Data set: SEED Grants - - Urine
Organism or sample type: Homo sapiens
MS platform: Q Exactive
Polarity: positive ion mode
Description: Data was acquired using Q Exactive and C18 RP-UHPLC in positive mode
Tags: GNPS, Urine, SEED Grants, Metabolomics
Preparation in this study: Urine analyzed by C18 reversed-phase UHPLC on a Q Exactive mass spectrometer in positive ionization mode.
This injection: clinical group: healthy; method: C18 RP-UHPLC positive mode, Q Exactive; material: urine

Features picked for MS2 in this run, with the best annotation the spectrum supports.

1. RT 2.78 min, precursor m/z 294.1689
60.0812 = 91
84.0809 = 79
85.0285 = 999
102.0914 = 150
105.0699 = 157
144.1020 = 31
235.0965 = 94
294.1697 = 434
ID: Ion formula C16H24NO4+; adduct and structure open.
Assigned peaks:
- m/z 60.0812 C3H10N+
- m/z 84.0809 C5H10N+
- m/z 85.0285 C4H5O2+
- m/z 102.0914 C5H12NO+ loss of C11H12O3
- m/z 105.0699 C8H9+ loss of C8H15NO4
- m/z 235.0965 C13H15O4+ loss of C3H9N
- m/z 294.1697 C16H24NO4+ precursor

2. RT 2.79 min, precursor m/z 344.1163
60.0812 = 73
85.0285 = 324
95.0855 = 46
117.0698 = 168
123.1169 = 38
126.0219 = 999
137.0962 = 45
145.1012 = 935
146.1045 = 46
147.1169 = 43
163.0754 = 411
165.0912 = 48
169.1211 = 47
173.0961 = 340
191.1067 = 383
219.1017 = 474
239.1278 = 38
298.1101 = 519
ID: Ion C15H22NO6S+, likely [M+H]+ of C15H21NO6S; structure open.
Assigned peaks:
- m/z 60.0812 C3H10N+
- m/z 85.0285 C4H5O2+
- m/z 95.0855 C7H11+
- m/z 117.0698 C9H9+
- m/z 126.0219 C2H8NO3S+
- m/z 137.0962 C9H13O+
- m/z 145.1012 C11H13+ loss of C4H9NO6S
- m/z 147.1169 C11H15+ loss of C4H7NO6S
- m/z 163.0754 C10H11O2+ loss of C5H11NO4S
- m/z 165.0912 C10H13O2+ loss of C5H9NO4S
- m/z 173.0961 C12H13O+ loss of C3H9NO5S
- m/z 191.1067 C12H15O2+ loss of C3H7NO4S
- m/z 219.1017 C13H15O3+ loss of C2H7NO3S
- m/z 298.1101 C14H20NO4S+ loss of CH2O2
Candidates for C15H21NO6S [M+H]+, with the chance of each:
- CC(Cc1ccc(C(C)C(=O)O)cc1)C(=O)NCCS(=O)(=O)O (in silico) 0.24
- other 0.76

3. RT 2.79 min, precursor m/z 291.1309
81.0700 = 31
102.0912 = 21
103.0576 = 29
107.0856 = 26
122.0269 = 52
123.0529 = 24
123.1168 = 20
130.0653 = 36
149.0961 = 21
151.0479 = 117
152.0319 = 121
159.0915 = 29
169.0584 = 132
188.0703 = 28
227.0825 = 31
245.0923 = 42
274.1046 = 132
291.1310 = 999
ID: Ion C13H20N2NaO4+, likely [M+Na]+ of C13H20N2O4; structure open.
Assigned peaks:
- m/z 81.0700 C6H9+
- m/z 102.0912 C5H12NO+ loss of C8H8NNaO3
- m/z 107.0856 C8H11+ loss of C5H9N2NaO4
- m/z 123.0529 C4H8N2NaO+ loss of C9H12O3
- m/z 123.1168 C9H15+ loss of C4H5N2NaO4
- m/z 130.0653 C9H8N+ loss of C4H12NNaO4
- m/z 149.0961 C10H13O+ loss of C3H7N2NaO3
- m/z 151.0479 C5H8N2NaO2+ loss of C8H12O2
- m/z 152.0319 C5H7NNaO3+ loss of C8H13NO
- m/z 159.0915 C10H11N2+ loss of C3H9NaO4
- m/z 169.0584 C5H10N2NaO3+ loss of C8H10O
- m/z 188.0703 C11H10NO2+ loss of C2H10NNaO2
- m/z 274.1046 C13H17NNaO4+ loss of NH3
- m/z 291.1310 C13H20N2NaO4+ precursor

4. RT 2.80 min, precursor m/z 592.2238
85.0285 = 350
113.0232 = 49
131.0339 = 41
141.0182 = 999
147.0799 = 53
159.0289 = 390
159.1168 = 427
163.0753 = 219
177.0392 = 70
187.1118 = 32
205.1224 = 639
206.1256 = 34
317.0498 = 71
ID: Ion C25H38NO15+, likely [M+NH4]+ of C25H34O15; structure open.
Assigned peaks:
- m/z 85.0285 C4H5O2+
- m/z 113.0232 C5H5O3+
- m/z 131.0339 C5H7O4+
- m/z 141.0182 C6H5O4+
- m/z 147.0799 C10H11O+
- m/z 159.0289 C6H7O5+
- m/z 159.1168 C12H15+
- m/z 163.0753 C10H11O2+
- m/z 177.0392 C6H9O6+
- m/z 205.1224 C13H17O2+
- m/z 317.0498 C12H13O10+

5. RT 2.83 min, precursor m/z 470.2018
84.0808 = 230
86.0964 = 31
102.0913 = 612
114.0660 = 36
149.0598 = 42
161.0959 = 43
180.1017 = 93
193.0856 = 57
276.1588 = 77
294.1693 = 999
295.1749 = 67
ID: Tentative composition C22H32NO10+.
Assigned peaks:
- m/z 84.0808 C5H10N+
- m/z 102.0913 C5H12NO+
- m/z 149.0598 C9H9O2+
- m/z 161.0959 C11H13O+
- m/z 180.1017 C10H14NO2+
- m/z 193.0856 C11H13O3+
- m/z 276.1588 C16H22NO3+ loss of C6H10O7
- m/z 294.1693 C16H24NO4+ loss of C6H8O6

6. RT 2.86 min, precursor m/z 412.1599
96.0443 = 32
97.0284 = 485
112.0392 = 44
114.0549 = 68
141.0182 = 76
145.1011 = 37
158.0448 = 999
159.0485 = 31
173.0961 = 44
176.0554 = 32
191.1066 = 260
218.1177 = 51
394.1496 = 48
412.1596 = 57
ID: Ion formula C19H26NO9+; adduct and structure open.
Assigned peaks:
- m/z 97.0284 C5H5O2+
- m/z 112.0392 C5H6NO2+
- m/z 114.0549 C5H8NO2+
- m/z 141.0182 C6H5O4+
- m/z 158.0448 C6H8NO4+
- m/z 173.0961 C12H13O+
- m/z 191.1066 C12H15O2+
- m/z 218.1177 C13H16NO2+ loss of C6H10O7
- m/z 394.1496 C19H24NO8+ loss of H2O
- m/z 412.1596 C19H26NO9+ precursor

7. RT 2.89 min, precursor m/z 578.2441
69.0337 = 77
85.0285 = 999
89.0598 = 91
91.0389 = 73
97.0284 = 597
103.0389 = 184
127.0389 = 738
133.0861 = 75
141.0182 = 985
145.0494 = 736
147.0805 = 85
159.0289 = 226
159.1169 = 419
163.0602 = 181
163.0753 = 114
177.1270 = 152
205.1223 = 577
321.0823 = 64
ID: Level 4: C25H36O14 | [M+NH4]+.
Assigned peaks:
- m/z 69.0337 C4H5O+
- m/z 85.0285 C4H5O2+
- m/z 89.0598 C4H9O2+
- m/z 91.0389 C3H7O3+
- m/z 97.0284 C5H5O2+
- m/z 103.0389 C4H7O3+
- m/z 127.0389 C6H7O3+
- m/z 133.0861 C6H13O3+
- m/z 141.0182 C6H5O4+
- m/z 145.0494 C6H9O4+
- m/z 147.0805 C10H11O+
- m/z 159.0289 C6H7O5+
- m/z 159.1169 C12H15+
- m/z 163.0602 C6H11O5+
- m/z 163.0753 C10H11O2+
- m/z 177.1270 C12H17O+
- m/z 205.1223 C13H17O2+
- m/z 321.0823 C12H17O10+

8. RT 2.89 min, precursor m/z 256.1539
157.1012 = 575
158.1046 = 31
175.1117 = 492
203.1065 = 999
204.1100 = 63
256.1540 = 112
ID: Ion C13H22NO4+, likely [M+NH4]+ of C13H18O4; structure open.
Assigned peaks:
- m/z 157.1012 C12H13+ loss of CH9NO4
- m/z 175.1117 C12H15O+ loss of CH7NO3
- m/z 203.1065 C13H15O2+ loss of 2 H2O + NH3
- m/z 256.1540 C13H22NO4+ precursor

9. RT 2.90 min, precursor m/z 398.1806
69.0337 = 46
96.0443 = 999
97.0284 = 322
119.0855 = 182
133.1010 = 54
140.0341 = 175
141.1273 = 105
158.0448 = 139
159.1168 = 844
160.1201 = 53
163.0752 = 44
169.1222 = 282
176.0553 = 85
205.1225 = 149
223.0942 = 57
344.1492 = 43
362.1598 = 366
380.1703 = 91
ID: Ion formula C19H28NO8+; adduct and structure open.
Assigned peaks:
- m/z 69.0337 C4H5O+
- m/z 96.0443 C5H6NO+
- m/z 97.0284 C5H5O2+
- m/z 119.0855 C9H11+
- m/z 133.1010 C10H13+
- m/z 140.0341 C6H6NO3+
- m/z 141.1273 C9H17O+
- m/z 158.0448 C6H8NO4+
- m/z 159.1168 C12H15+
- m/z 163.0752 C10H11O2+
- m/z 169.1222 C10H17O2+
- m/z 176.0553 C6H10NO5+
- m/z 205.1225 C13H17O2+ loss of C6H11NO6
- m/z 344.1492 C19H22NO5+ loss of 3 H2O
- m/z 362.1598 C19H24NO6+ loss of 2 H2O
- m/z 380.1703 C19H26NO7+ loss of H2O

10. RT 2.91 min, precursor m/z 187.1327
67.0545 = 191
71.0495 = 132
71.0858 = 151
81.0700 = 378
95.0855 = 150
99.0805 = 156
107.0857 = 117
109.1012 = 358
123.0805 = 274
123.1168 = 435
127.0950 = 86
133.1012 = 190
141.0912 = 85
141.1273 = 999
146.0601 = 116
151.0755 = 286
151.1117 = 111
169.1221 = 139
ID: Ion formula C10H19O3+; adduct and structure open. Possibly formed in the source.
Assigned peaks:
- m/z 67.0545 C5H7+ loss of C5H12O3
- m/z 71.0495 C4H7O+ loss of C6H12O2
- m/z 71.0858 C5H11+ loss of C5H8O3
- m/z 81.0700 C6H9+ loss of C4H10O3
- m/z 95.0855 C7H11+ loss of C3H8O3
- m/z 99.0805 C6H11O+ loss of C4H8O2
- m/z 107.0857 C8H11+ loss of C2H8O3
- m/z 109.1012 C8H13+ loss of C2H6O3
- m/z 123.0805 C8H11O+ loss of C2H8O2
- m/z 123.1168 C9H15+ loss of CH2O2 + H2O
- m/z 133.1012 C10H13+ loss of 3 H2O
- m/z 141.0912 C8H13O2+ loss of C2H6O
- m/z 141.1273 C9H17O+ loss of CH2O2
- m/z 151.1117 C10H15O+ loss of 2 H2O
- m/z 169.1221 C10H17O2+ loss of H2O

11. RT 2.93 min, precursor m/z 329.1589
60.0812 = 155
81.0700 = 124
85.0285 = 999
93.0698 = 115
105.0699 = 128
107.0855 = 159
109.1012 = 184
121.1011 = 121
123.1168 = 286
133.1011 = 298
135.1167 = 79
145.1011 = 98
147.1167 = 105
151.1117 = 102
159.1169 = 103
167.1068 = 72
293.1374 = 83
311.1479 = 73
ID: Ion formula C16H25O7+; adduct and structure open.
Assigned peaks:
- m/z 81.0700 C6H9+
- m/z 85.0285 C4H5O2+
- m/z 93.0698 C7H9+
- m/z 105.0699 C8H9+
- m/z 107.0855 C8H11+
- m/z 109.1012 C8H13+
- m/z 121.1011 C9H13+
- m/z 123.1168 C9H15+
- m/z 133.1011 C10H13+ loss of C6H12O7
- m/z 135.1167 C10H15+ loss of C6H10O7
- m/z 145.1011 C11H13+ loss of C5H12O7
- m/z 147.1167 C11H15+ loss of C5H10O7
- m/z 151.1117 C10H15O+ loss of C6H10O6
- m/z 159.1169 C12H15+ loss of C4H10O7
- m/z 167.1068 C10H15O2+ loss of C6H10O5
- m/z 293.1374 C16H21O5+ loss of 2 H2O
- m/z 311.1479 C16H23O6+ loss of H2O

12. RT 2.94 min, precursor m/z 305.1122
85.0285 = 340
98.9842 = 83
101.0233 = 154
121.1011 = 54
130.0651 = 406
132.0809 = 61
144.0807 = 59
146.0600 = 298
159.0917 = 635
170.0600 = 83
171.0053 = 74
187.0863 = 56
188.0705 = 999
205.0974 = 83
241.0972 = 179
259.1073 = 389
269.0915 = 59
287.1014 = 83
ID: [M+H]+ of C15H16N2O5. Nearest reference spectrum 2-(3-carboxypropanoylamino)-3-indol-3-ylpropanoic acid, O=C(O)CCC(O)=NC(Cc1c[nH]c2ccccc12)C(=O)O; the fit is partial, so an isomer is as likely.
Assigned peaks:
- m/z 101.0233 C4H5O3+
- m/z 130.0651 C9H8N+ loss of C6H9NO5
- m/z 132.0809 C9H10N+ loss of C6H7NO5
- m/z 144.0807 C10H10N+ loss of C5H7NO5
- m/z 146.0600 C9H8NO+ loss of C6H9NO4
- m/z 159.0917 C10H11N2+ loss of C5H6O5
- m/z 170.0600 C11H8NO+ loss of C4H9NO4
- m/z 187.0863 C11H11N2O+ loss of C4H6O4
- m/z 188.0705 C11H10NO2+ loss of C4H7NO3
- m/z 205.0974 C11H13N2O2+ loss of C4H4O3
- m/z 241.0972 C14H13N2O2+ loss of CH2O2 + H2O
- m/z 259.1073 C14H15N2O3+ loss of CH2O2
- m/z 269.0915 C15H13N2O3+ loss of 2 H2O
- m/z 287.1014 C15H15N2O4+ loss of H2O

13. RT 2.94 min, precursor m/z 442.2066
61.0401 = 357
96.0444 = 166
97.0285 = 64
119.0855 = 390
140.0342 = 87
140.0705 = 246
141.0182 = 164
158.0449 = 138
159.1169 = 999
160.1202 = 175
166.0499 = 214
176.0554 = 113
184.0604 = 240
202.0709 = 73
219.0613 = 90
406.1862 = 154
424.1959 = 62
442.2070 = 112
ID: Ion C21H32NO9+, likely [M+H]+ of C21H31NO9; structure open.
Assigned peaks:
- m/z 96.0444 C5H6NO+
- m/z 97.0285 C5H5O2+
- m/z 119.0855 C9H11+
- m/z 140.0342 C6H6NO3+
- m/z 140.0705 C7H10NO2+
- m/z 141.0182 C6H5O4+
- m/z 158.0449 C6H8NO4+
- m/z 159.1169 C12H15+
- m/z 166.0499 C8H8NO3+
- m/z 176.0554 C6H10NO5+
- m/z 184.0604 C8H10NO4+
- m/z 202.0709 C8H12NO5+
- m/z 406.1862 C21H28NO7+ loss of 2 H2O
- m/z 424.1959 C21H30NO8+ loss of H2O
- m/z 442.2070 C21H32NO9+ precursor

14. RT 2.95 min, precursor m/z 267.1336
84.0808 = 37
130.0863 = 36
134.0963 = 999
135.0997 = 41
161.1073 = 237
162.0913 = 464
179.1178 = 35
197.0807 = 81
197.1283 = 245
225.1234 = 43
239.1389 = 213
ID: Ion C13H19N2O4+, likely [M+H]+ of C13H18N2O4; structure open.
Assigned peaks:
- m/z 134.0963 C9H12N+ loss of C4H7NO4
- m/z 161.1073 C10H13N2+ loss of C3H6O4
- m/z 162.0913 C10H12NO+ loss of C3H7NO3
- m/z 197.0807 C10H13O4+ loss of C3H6N2
- m/z 197.1283 C10H17N2O2+ loss of C3H2O2
- m/z 225.1234 C11H17N2O3+ loss of C2H2O
- m/z 239.1389 C12H19N2O3+ loss of CO
Candidates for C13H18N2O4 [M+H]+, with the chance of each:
- CC(=O)NC(CCCCn1cccc1C=O)C(=O)O (in silico) 0.19
- other 0.81

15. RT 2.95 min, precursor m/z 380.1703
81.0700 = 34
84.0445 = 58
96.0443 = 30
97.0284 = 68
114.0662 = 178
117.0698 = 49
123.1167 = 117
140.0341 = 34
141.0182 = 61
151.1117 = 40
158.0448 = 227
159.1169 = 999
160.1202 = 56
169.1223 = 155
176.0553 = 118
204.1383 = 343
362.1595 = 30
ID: Ion formula C19H26NO7+; adduct and structure open.
Assigned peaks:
- m/z 84.0445 C4H6NO+
- m/z 97.0284 C5H5O2+
- m/z 117.0698 C9H9+
- m/z 123.1167 C9H15+
- m/z 141.0182 C6H5O4+
- m/z 158.0448 C6H8NO4+
- m/z 159.1169 C12H15+
- m/z 169.1223 C10H17O2+
- m/z 176.0553 C6H10NO5+
- m/z 204.1383 C13H18NO+ loss of C6H8O6

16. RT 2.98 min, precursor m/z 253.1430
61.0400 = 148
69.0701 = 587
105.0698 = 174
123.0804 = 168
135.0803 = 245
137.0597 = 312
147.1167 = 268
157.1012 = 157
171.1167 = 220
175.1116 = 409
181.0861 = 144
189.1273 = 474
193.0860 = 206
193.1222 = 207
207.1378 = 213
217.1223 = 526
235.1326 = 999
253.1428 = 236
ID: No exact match. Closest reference: 14-Hydroxy-Parthenolide, C=C1C(=O)OC2C1CCC(CO)=CCCC1(C)OC21 ([M+H]+ 265.1434), shifted by -12.0000 (-C). Ion C14H21O4+, neutral C14H20O4. Treat the relationship as a lead only.
Assigned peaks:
- m/z 69.0701 C5H9+ loss of C9H12O4
- m/z 105.0698 C8H9+ loss of C6H12O4
- m/z 123.0804 C8H11O+ loss of C6H10O3
- m/z 135.0803 C9H11O+ loss of C5H10O3
- m/z 137.0597 C8H9O2+ loss of C6H12O2
- m/z 147.1167 C11H15+ loss of C3H6O4
- m/z 157.1012 C12H13+ loss of C2H8O4
- m/z 171.1167 C13H15+ loss of CH6O4
- m/z 175.1116 C12H15O+ loss of C2H6O3
- m/z 189.1273 C13H17O+ loss of CH2O2 + H2O
- m/z 193.1222 C12H17O2+ loss of C2H4O2
- m/z 207.1378 C13H19O2+ loss of CH2O2
- m/z 217.1223 C14H17O2+ loss of 2 H2O
- m/z 235.1326 C14H19O3+ loss of H2O
- m/z 253.1428 C14H21O4+ precursor

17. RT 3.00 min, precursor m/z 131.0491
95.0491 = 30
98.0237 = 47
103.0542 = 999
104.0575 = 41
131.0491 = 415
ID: Ion formula C9H7O+; adduct and structure open.
Assigned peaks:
- m/z 103.0542 C8H7+ loss of CO
- m/z 131.0491 C9H7O+ precursor
Candidates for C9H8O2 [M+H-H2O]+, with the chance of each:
- Cinnamic acid, O=C(O)C=Cc1ccccc1 0.30
- other 0.70

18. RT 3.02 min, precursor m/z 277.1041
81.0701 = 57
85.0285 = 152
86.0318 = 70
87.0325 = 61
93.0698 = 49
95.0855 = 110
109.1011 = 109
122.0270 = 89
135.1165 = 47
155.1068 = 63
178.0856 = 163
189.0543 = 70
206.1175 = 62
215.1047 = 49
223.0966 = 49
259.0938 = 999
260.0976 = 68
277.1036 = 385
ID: Ion C13H18NaO5+, likely [M+Na]+ of C13H18O5; structure open.
Assigned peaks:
- m/z 81.0701 C6H9+ loss of C7H9NaO5
- m/z 85.0285 C4H5O2+ loss of C9H13NaO3
- m/z 93.0698 C7H9+ loss of C6H9NaO5
- m/z 95.0855 C7H11+ loss of C6H7NaO5
- m/z 109.1011 C8H13+ loss of C5H5NaO5
- m/z 135.1165 C10H15+ loss of C3H3NaO5
- m/z 155.1068 C9H15O2+ loss of C4H3NaO3
- m/z 189.0543 C11H9O3+ loss of C2H9NaO2
- m/z 215.1047 C12H16NaO2+ loss of CH2O3
- m/z 223.0966 C12H15O4+ loss of CH3NaO
- m/z 259.0938 C13H16NaO4+ loss of H2O
- m/z 277.1036 C13H18NaO5+ precursor

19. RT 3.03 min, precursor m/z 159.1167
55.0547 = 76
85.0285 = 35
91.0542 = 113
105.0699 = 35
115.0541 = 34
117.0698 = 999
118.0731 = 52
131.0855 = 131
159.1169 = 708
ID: Ion formula C12H15+; adduct and structure open.
Assigned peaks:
- m/z 55.0547 C4H7+ loss of C8H8
- m/z 91.0542 C7H7+ loss of C5H8
- m/z 117.0698 C9H9+ loss of C3H6
- m/z 131.0855 C10H11+ loss of C2H4
- m/z 159.1169 C12H15+ precursor

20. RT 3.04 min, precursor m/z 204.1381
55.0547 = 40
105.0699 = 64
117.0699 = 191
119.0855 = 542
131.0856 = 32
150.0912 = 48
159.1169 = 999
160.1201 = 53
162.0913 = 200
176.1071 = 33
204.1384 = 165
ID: Ion formula C13H18NO+; adduct and structure open.
Assigned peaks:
- m/z 105.0699 C8H9+ loss of C5H9NO
- m/z 117.0699 C9H9+ loss of C4H9NO
- m/z 119.0855 C9H11+ loss of C4H7NO
- m/z 150.0912 C9H12NO+ loss of C4H6
- m/z 159.1169 C12H15+ loss of CH3NO
- m/z 162.0913 C10H12NO+ loss of C3H6
- m/z 204.1384 C13H18NO+ precursor

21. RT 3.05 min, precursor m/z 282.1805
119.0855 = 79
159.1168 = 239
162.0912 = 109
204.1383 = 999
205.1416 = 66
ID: Tentative composition C14H24N3O3+.
Assigned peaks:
- m/z 119.0855 C9H11+ loss of C5H13N3O3
- m/z 159.1168 C12H15+ loss of C2H9N3O3
- m/z 162.0912 C10H12NO+ loss of C4H12N2O2
- m/z 204.1383 C13H18NO+ loss of CH6N2O2

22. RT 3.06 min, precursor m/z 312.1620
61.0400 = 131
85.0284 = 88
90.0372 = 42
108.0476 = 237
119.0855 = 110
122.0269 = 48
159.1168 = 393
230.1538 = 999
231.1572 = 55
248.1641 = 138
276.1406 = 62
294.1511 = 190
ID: Ion C16H26NO3S+, likely [M+H]+ of C16H25NO3S; structure open.
Assigned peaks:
- m/z 85.0284 C4H5O2+
- m/z 90.0372 C3H8NS+
- m/z 108.0476 C3H10NOS+
- m/z 119.0855 C9H11+ loss of C7H15NO3S
- m/z 122.0269 C3H8NO2S+ loss of C13H18O
- m/z 159.1168 C12H15+ loss of C4H11NO3S
- m/z 230.1538 C15H20NO+ loss of CH6O2S
- m/z 248.1641 C15H22NO2+ loss of CH4OS
- m/z 276.1406 C16H22NOS+ loss of 2 H2O
- m/z 294.1511 C16H24NO2S+ loss of H2O

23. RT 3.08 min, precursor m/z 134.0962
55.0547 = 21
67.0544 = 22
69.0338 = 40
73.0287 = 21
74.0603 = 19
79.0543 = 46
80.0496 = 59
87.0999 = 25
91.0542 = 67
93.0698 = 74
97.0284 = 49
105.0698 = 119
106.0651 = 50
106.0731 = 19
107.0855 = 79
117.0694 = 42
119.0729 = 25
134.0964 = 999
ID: Ion formula C9H12N+; adduct and structure open.
Assigned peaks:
- m/z 55.0547 C4H7+ loss of C5H5N
- m/z 67.0544 C5H7+ loss of C4H5N
- m/z 79.0543 C6H7+ loss of C3H5N
- m/z 80.0496 C5H6N+ loss of C4H6
- m/z 91.0542 C7H7+ loss of C2H5N
- m/z 93.0698 C7H9+ loss of C2H3N
- m/z 105.0698 C8H9+ loss of CH3N
- m/z 106.0651 C7H8N+ loss of C2H4
- m/z 107.0855 C8H11+ loss of HCN
- m/z 117.0694 C9H9+ loss of NH3
- m/z 119.0729 C8H9N+•
- m/z 134.0964 C9H12N+ precursor

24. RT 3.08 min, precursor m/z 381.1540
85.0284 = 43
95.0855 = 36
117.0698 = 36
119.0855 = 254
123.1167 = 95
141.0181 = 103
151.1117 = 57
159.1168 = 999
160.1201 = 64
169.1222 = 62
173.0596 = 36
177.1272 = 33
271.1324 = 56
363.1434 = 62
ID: Ion formula C19H25O8+; adduct and structure open.
Assigned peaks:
- m/z 85.0284 C4H5O2+
- m/z 119.0855 C9H11+
- m/z 123.1167 C9H15+
- m/z 141.0181 C6H5O4+
- m/z 151.1117 C10H15O+
- m/z 159.1168 C12H15+
- m/z 169.1222 C10H17O2+
- m/z 271.1324 C17H19O3+ loss of C2H6O5
- m/z 363.1434 C19H23O7+ loss of H2O

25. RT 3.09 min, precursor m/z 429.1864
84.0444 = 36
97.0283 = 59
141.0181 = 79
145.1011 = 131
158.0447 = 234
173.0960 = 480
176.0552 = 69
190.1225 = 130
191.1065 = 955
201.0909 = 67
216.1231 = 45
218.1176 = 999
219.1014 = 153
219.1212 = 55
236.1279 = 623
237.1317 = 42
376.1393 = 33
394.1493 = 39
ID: Ion C19H29N2O9+, likely [M+NH4]+ of C19H25NO9; structure open.
Assigned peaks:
- m/z 97.0283 C5H5O2+
- m/z 141.0181 C6H5O4+
- m/z 145.1011 C11H13+
- m/z 158.0447 C6H8NO4+
- m/z 173.0960 C12H13O+
- m/z 176.0552 C6H10NO5+
- m/z 190.1225 C12H16NO+
- m/z 191.1065 C12H15O2+
- m/z 201.0909 C13H13O2+
- m/z 216.1231 C10H18NO4+
- m/z 218.1176 C13H16NO2+
- m/z 219.1014 C13H15O3+
- m/z 236.1279 C13H18NO3+ loss of C6H11NO6
Candidates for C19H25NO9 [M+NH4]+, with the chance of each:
- CC(Cc1ccc(C(C)C(=O)NC2OC(C(=O)O)C(O)C(O)C2O)cc1)C(=O)O (in silico) 0.12
- other 0.88

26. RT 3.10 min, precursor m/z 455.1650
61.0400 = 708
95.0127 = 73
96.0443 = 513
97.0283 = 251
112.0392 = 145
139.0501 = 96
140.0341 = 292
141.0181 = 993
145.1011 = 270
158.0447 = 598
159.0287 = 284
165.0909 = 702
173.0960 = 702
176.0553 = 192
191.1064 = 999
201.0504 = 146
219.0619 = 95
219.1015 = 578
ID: Ion C20H27N2O10+, likely [M+H]+ of C20H26N2O10; structure open.
Assigned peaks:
- m/z 95.0127 C5H3O2+
- m/z 96.0443 C5H6NO+
- m/z 97.0283 C5H5O2+
- m/z 112.0392 C5H6NO2+
- m/z 139.0501 C6H7N2O2+
- m/z 140.0341 C6H6NO3+
- m/z 141.0181 C6H5O4+
- m/z 145.1011 C11H13+
- m/z 158.0447 C6H8NO4+
- m/z 159.0287 C6H7O5+
- m/z 165.0909 C10H13O2+
- m/z 173.0960 C12H13O+
- m/z 176.0553 C6H10NO5+
- m/z 191.1064 C12H15O2+
- m/z 201.0504 C7H9N2O5+
- m/z 219.0619 C7H11N2O6+
- m/z 219.1015 C13H15O3+

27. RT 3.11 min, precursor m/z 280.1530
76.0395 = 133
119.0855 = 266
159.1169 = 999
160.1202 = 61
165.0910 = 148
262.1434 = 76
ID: Ion formula C15H22NO4+; adduct and structure open.
Assigned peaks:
- m/z 76.0395 C2H6NO2+
- m/z 119.0855 C9H11+ loss of C6H11NO4
- m/z 159.1169 C12H15+ loss of C3H7NO4
- m/z 165.0910 C10H13O2+ loss of C5H9NO2
- m/z 262.1434 C15H20NO3+ loss of H2O

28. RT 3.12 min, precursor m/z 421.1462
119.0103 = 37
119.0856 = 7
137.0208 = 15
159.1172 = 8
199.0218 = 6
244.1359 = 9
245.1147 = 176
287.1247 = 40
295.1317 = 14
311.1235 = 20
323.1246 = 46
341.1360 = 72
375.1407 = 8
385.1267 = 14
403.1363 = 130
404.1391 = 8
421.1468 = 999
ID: Ion C19H26NaO9+, likely [M+Na]+ of C19H26O9; structure open.
Assigned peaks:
- m/z 119.0103 C5H4NaO2+
- m/z 137.0208 C5H6NaO3+
- m/z 159.1172 C12H15+
- m/z 245.1147 C13H18NaO3+ loss of C6H8O6
- m/z 287.1247 C15H20NaO4+ loss of C4H6O5
- m/z 295.1317 C17H20NaO3+ loss of C2H6O6
- m/z 341.1360 C18H22NaO5+ loss of CH4O4
- m/z 375.1407 C18H24NaO7+ loss of CH2O2
- m/z 403.1363 C19H24NaO8+ loss of H2O
- m/z 421.1468 C19H26NaO9+ precursor

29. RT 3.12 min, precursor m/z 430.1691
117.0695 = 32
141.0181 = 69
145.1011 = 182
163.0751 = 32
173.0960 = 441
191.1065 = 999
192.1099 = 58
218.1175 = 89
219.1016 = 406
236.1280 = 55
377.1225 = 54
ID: Ion C19H28NO10+, likely [M+NH4]+ of C19H24O10; structure open.
Assigned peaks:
- m/z 141.0181 C6H5O4+
- m/z 145.1011 C11H13+
- m/z 173.0960 C12H13O+
- m/z 191.1065 C12H15O2+
- m/z 218.1175 C13H16NO2+
- m/z 219.1016 C13H15O3+
- m/z 236.1280 C13H18NO3+ loss of C6H10O7
- m/z 377.1225 C19H21O8+ loss of 2 H2O + NH3
Candidates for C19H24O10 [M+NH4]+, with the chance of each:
- CC(Cc1ccc(C(C)C(=O)OC2OC(C(=O)O)C(O)C(O)C2O)cc1)C(=O)O 0.14
- CC(Cc1ccc(C(C)C(=O)O)cc1)C(=O)OC1OC(C(=O)O)C(O)C(O)C1O (in silico) 0.04
- other 0.82
